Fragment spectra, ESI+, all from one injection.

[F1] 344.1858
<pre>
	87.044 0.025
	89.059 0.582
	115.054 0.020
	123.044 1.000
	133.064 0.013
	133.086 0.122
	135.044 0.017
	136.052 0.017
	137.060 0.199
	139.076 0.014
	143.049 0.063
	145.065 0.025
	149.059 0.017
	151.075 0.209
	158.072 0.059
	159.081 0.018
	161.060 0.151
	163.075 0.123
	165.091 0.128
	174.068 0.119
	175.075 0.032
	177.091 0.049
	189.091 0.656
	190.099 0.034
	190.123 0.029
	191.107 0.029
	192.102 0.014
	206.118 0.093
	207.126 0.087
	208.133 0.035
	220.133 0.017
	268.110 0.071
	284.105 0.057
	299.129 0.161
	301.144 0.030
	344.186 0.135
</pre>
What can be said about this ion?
The ion is C20H26NO4+. Likely class: Isoquinolines and derivatives. Eluted at 3.5 min.
Peak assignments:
- 344.186 C20H26NO4+ precursor
- 206.118 C12H16NO2+
- 189.091 C12H13O2+
- 177.091 C11H13O2+
- 174.068 C11H10O2+•
- 165.091 C10H13O2+
- 163.075 C10H11O2+
- 161.060 C10H9O2+
- 151.075 C9H11O2+
- 143.049 C10H7O+
- 137.060 C8H9O2+
- 123.044 C7H7O2+

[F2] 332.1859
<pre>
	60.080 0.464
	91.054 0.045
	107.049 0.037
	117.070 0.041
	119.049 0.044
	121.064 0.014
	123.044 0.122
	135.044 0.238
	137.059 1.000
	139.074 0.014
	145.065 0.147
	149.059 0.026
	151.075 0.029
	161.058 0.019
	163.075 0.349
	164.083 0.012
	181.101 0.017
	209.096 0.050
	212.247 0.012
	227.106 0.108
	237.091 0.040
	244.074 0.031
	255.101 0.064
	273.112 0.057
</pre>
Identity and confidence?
The ion is C19H26NO4+. Eluted at 3.5 min.
Peak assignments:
- 273.112 C16H17O4+ loss of C3H9N
- 255.101 C16H15O3+ loss of C3H11NO
- 237.091 C16H13O2+ loss of C3H13NO2
- 227.106 C15H15O2+
- 163.075 C10H11O2+
- 145.065 C10H9O+
- 137.059 C8H9O2+
- 135.044 C8H7O2+
- 123.044 C7H7O2+
- 119.049 C8H7O+
- 117.070 C9H9+
- 91.054 C7H7+
- 60.080 C3H10N+

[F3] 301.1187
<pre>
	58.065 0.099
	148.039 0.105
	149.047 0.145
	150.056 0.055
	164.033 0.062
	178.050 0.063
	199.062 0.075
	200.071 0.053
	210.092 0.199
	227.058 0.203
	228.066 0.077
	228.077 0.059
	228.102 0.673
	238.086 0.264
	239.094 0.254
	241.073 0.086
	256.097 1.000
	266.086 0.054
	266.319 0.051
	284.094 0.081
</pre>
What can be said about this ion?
The ion is C16H17N2O4+. Eluted at 3.5 min.
Peak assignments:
- 256.097 C15H14NO3+ loss of CH3NO
- 239.094 C15H13NO2+•
- 238.086 C15H12NO2+ loss of CH5NO2
- 228.102 C14H14NO2+ loss of C2H3NO2
- 228.066 C13H10NO3+ loss of C3H7NO
- 210.092 C14H12NO+ loss of C2H5NO3
- 178.050 C9H8NO3+
- 164.033 C8H6NO3+
- 149.047 C8H7NO2+•
- 148.039 C8H6NO2+
- 58.065 C3H8N+

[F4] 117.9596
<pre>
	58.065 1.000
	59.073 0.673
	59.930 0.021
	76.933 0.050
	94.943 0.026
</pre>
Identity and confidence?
Unknown. Eluted at 3.5 min.

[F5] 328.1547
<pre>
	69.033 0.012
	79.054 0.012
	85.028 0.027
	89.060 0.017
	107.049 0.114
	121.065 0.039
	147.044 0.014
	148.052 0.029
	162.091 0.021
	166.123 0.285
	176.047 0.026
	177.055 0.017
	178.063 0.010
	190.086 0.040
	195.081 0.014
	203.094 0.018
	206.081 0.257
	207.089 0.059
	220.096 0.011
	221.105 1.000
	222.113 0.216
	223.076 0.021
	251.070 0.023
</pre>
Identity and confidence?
The ion is C19H22NO4+. Eluted at 3.5 min.
Peak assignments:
- 222.113 C12H16NO3+
- 221.105 C12H15NO3+•
- 206.081 C11H12NO3+
- 166.123 C10H16NO+
- 107.049 C7H7O+

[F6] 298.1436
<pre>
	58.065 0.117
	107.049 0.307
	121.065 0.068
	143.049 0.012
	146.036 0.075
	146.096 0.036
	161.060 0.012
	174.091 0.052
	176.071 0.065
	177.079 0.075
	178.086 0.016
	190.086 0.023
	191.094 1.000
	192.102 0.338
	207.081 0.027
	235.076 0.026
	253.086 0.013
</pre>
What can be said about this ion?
Ion C18H20NO3+, likely [M]+ of C18H20NO3; structure open. Eluted at 3.5 min.
Peak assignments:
- 192.102 C11H14NO2+
- 191.094 C11H13NO2+•
- 176.071 C10H10NO2+
- 174.091 C11H12NO+
- 121.065 C8H9O+
- 107.049 C7H7O+
- 58.065 C3H8N+
Possible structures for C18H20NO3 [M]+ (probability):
- C[N+]1(C)C=Cc2cc(O)c(O)cc2C1Cc1ccc(O)cc1 0.50
- none of these 0.50

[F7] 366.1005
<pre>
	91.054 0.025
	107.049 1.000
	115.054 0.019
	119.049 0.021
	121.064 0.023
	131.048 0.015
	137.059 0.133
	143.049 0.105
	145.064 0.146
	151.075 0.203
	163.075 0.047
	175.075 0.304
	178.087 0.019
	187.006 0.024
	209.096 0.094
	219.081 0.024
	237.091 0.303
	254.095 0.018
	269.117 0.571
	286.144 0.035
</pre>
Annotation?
The ion is C17H20NO6S+. Likely class: Isoquinolines and derivatives. Eluted at 3.6 min.
Peak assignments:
- 269.117 C17H17O3+ loss of H3NO3S
- 237.091 C16H13O2+
- 209.096 C15H13O+
- 175.075 C11H11O2+
- 163.075 C10H11O2+
- 151.075 C9H11O2+
- 145.064 C10H9O+
- 143.049 C10H7O+
- 137.059 C8H9O2+
- 107.049 C7H7O+

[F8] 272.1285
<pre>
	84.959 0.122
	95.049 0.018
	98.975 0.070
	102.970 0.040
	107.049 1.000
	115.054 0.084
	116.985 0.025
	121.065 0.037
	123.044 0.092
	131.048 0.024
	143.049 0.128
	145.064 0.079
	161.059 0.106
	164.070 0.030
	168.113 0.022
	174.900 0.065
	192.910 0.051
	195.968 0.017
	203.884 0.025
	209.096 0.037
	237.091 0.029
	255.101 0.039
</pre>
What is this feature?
[M+H]+, C16H17NO3, Oc1ccc(CC2NCCc3cc(O)c(O)cc32)cc1, Higenamine [level 2]. (Organoheterocyclic compounds > Isoquinolines and derivatives). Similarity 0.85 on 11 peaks. Eluted at 3.5 min.
Peak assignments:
- 237.091 C16H13O2+ loss of H2O + NH3
- 209.096 C15H13O+ loss of CH5NO2
- 164.070 C9H10NO2+ (*C1NCCc2cc(O)c(O)cc21)
- 161.059 C10H9O2+
- 145.064 C10H9O+
- 143.049 C10H7O+
- 131.048 C9H7O+
- 123.044 C7H7O2+
- 121.065 C8H9O+
- 115.054 C9H7+
- 107.049 C7H7O+ hydroxybenzyl
- 95.049 C6H7O+ (*c1ccc(O)cc1)

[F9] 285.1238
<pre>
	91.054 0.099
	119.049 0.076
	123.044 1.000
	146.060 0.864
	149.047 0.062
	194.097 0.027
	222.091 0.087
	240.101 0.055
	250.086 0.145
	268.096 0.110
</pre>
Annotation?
The ion is C16H17N2O3+. Eluted at 3.5 min.
Peak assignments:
- 268.096 C16H14NO3+ loss of NH3
- 250.086 C16H12NO2+ loss of H2O + NH3
- 240.101 C15H14NO2+ loss of CH3NO
- 222.091 C15H12NO+ loss of CH5NO2
- 146.060 C9H8NO+
- 123.044 C7H7O2+
- 119.049 C8H7O+
- 91.054 C7H7+

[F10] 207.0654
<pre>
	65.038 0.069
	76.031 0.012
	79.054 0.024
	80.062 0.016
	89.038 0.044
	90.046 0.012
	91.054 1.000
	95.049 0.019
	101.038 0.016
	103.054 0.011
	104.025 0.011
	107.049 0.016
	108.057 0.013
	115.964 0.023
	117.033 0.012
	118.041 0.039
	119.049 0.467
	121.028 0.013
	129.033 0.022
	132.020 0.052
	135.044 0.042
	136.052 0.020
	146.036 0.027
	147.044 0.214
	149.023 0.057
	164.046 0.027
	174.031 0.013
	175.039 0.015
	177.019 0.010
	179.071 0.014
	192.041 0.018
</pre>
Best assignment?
The ion is C11H11O4+. Likely class: Cinnamic acids and derivatives. Eluted at 3.4 min.
Peak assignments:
- 149.023 C8H5O3+ loss of C3H6O
- 147.044 C9H7O2+ loss of C2H4O2
- 135.044 C8H7O2+ loss of C3H4O2
- 119.049 C8H7O+ loss of C3H4O3
- 91.054 C7H7+
- 89.038 C7H5+
- 65.038 C5H5+

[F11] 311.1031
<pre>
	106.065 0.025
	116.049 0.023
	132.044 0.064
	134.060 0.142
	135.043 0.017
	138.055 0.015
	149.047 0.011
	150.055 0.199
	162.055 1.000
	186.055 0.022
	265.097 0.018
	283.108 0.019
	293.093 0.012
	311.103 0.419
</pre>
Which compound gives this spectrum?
Ion C17H15N2O4+, likely [M+H]+ of C17H14N2O4; structure open. Eluted at 3.6 min.
Peak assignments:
- 311.103 C17H15N2O4+ precursor
- 162.055 C9H8NO2+
- 150.055 C8H8NO2+
- 134.060 C8H8NO+
- 132.044 C8H6NO+

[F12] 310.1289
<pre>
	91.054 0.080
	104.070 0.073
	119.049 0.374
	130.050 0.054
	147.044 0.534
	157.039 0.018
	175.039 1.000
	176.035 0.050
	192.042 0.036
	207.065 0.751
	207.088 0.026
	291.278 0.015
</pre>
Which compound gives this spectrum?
The ion is C15H20NO6+. Likely class: Cinnamic acids and derivatives. Eluted at 3.5 min.
Peak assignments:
- 207.065 C11H11O4+
- 176.035 C9H6NO3+
- 175.039 C10H7O3+
- 147.044 C9H7O2+
- 130.050 C5H8NO3+
- 119.049 C8H7O+
- 104.070 C4H10NO2+
- 91.054 C7H7+

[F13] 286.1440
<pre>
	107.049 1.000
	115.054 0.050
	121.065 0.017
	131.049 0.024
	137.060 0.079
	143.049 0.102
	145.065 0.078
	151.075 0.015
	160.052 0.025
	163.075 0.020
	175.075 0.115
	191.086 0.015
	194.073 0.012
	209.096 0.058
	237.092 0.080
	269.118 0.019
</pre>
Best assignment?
Putatively Coclaurine (C17H19NO3, [M+H]+): COc1cc2c(cc1O)C(Cc1ccc(O)cc1)NCC2 Stereochemistry is not determined. (Organoheterocyclic compounds / Isoquinolines and derivatives). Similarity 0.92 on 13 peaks. Eluted at 3.7 min.
Peak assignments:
- 269.118 C17H17O3+ loss of NH3
- 209.096 C15H13O+ loss of C2H7NO2
- 191.086 C15H11+ loss of C2H9NO3
- 175.075 C11H11O2+
- 145.065 C10H9O+
- 143.049 C10H7O+
- 137.060 C8H9O2+
- 131.049 C9H7O+
- 121.065 C8H9O+
- 115.054 C9H7+
- 107.049 C7H7O+ hydroxybenzyl

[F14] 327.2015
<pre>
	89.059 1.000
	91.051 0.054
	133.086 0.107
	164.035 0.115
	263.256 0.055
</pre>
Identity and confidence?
Best structure, with high confidence: heptaethylene glycol, OCCOCCOCCOCCOCCOCCOCCO (C14H30O8, [M+H]+). Likely class: Organooxygen compounds. Eluted at 3.5 min.
Peak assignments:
- 133.086 C6H13O3+ (*CCOCCOCCO)
- 89.059 C4H9O2+ (*CCOCCO)
Possible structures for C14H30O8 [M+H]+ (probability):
- heptaethylene glycol, OCCOCCOCCOCCOCCOCCOCCO 0.97
- none of these 0.03

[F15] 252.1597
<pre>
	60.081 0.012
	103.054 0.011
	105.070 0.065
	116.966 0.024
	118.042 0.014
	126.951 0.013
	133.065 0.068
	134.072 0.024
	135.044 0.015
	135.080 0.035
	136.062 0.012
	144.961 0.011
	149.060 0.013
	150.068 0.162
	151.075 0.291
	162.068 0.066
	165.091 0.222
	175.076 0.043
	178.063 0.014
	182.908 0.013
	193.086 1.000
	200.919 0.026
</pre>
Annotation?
The ion is C14H22NO3+. Eluted at 3.5 min.
Peak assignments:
- 193.086 C11H13O3+ loss of C3H9N
- 175.076 C11H11O2+ loss of C3H11NO
- 165.091 C10H13O2+ loss of C4H9NO
- 151.075 C9H11O2+
- 150.068 C9H10O2+•
- 133.065 C9H9O+
- 105.070 C8H9+

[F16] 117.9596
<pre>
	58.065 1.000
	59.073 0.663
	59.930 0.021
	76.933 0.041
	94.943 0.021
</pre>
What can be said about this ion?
Not annotated. Eluted at 3.6 min.

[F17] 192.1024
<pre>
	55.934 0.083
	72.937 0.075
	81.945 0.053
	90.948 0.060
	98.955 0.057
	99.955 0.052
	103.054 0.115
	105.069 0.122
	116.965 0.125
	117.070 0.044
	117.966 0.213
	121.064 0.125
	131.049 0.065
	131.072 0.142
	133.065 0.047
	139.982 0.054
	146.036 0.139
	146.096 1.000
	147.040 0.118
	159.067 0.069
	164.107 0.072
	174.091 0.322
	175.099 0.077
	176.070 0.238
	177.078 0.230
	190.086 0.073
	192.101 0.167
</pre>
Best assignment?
The ion is C11H14NO2+. Eluted at 3.4 min.
Peak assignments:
- 192.101 C11H14NO2+ precursor
- 177.078 C10H11NO2+•
- 176.070 C10H10NO2+ loss of CH4
- 174.091 C11H12NO+ loss of H2O
- 164.107 C10H14NO+ loss of CO
- 146.096 C10H12N+ loss of CH2O2
- 146.036 C9H6O2+•
- 133.065 C9H9O+ loss of C2H5NO
- 131.072 C9H9N+•
- 131.049 C9H7O+ loss of C2H7NO
- 121.064 C8H9O+ loss of C3H5NO
- 117.070 C9H9+ loss of C2H5NO2
- 105.069 C8H9+ loss of C3H5NO2
- 103.054 C8H7+ loss of C3H7NO2

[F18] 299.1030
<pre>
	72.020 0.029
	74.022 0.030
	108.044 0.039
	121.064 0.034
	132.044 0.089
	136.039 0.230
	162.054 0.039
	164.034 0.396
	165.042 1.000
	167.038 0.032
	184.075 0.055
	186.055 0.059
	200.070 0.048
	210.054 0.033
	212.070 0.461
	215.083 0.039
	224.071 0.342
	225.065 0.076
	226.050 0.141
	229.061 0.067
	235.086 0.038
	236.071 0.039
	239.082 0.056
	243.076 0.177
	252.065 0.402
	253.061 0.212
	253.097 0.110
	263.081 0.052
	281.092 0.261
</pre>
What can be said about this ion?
Ion C16H15N2O4+, likely [M+H]+ of C16H14N2O4; structure open. Eluted at 3.8 min.
Peak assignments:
- 281.092 C16H13N2O3+ loss of H2O
- 263.081 C16H11N2O2+ loss of 2 H2O
- 253.097 C15H13N2O2+ loss of CH2O2
- 253.061 C14H9N2O3+ loss of C2H6O
- 252.065 C15H10NO3+ loss of CH5NO
- 243.076 C13H11N2O3+ loss of C3H4O
- 239.082 C14H11N2O2+ loss of C2H4O2
- 229.061 C12H9N2O3+ loss of C4H6O
- 226.050 C13H8NO3+ loss of C3H7NO
- 225.065 C13H9N2O2+ loss of C3H6O2
- 224.071 C14H10NO2+ loss of C2H5NO2
- 212.070 C13H10NO2+ loss of C3H5NO2
- 200.070 C12H10NO2+ loss of C4H5NO2
- 186.055 C11H8NO2+
- 184.075 C12H10NO+
- 165.042 C8H7NO3+•
- 164.034 C8H6NO3+
- 136.039 C7H6NO2+
- 132.044 C8H6NO+

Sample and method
Source: Piper fimbriulatum
Method: Orbitrap ID-X, LC-MS/MS
Data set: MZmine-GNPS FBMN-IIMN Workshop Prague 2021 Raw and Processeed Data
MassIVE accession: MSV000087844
